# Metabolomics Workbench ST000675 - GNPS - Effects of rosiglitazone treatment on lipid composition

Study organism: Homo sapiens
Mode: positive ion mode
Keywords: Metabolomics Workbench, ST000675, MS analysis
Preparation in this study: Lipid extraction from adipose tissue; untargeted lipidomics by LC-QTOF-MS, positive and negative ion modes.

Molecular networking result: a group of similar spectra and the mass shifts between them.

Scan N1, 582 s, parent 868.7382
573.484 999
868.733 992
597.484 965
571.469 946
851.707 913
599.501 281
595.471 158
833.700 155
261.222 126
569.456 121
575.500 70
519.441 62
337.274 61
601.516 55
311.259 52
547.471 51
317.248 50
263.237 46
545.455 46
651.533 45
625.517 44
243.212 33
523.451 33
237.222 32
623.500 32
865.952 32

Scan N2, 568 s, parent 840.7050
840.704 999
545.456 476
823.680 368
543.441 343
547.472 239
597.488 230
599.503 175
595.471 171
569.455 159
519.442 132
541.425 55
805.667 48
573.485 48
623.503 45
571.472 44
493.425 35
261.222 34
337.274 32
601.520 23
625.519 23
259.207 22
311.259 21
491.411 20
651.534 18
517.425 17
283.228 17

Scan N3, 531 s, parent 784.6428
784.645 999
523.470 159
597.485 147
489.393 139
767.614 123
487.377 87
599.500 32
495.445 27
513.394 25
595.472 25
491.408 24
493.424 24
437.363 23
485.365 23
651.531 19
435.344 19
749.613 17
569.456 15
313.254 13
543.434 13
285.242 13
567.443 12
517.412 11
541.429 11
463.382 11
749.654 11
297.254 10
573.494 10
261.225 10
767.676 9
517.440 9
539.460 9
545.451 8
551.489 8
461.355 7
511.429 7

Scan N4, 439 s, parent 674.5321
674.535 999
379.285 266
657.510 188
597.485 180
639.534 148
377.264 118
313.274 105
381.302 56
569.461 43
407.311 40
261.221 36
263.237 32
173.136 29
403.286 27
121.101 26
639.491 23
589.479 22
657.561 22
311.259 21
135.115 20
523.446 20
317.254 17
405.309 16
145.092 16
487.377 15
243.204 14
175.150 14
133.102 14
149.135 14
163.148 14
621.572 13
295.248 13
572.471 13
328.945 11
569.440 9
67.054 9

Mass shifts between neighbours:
N1 - N2: 28.033 (+C2H4)
N1 - N4: 194.206 (+C14H26)
N1 - N3: 84.095 (+C6H12)

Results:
N1: Level 3: TG 52:6 | C55H94O6 | [M+NH4]+.
N2: [M+NH4]+ of TG 50:6, C53H90O6 (rule-based lipid annotation).
N4: Lipid: TG 38:5 (C41H68O6, [M+NH4]+).
N3: Lipid: TG 46:6 (C49H82O6, [M+NH4]+).
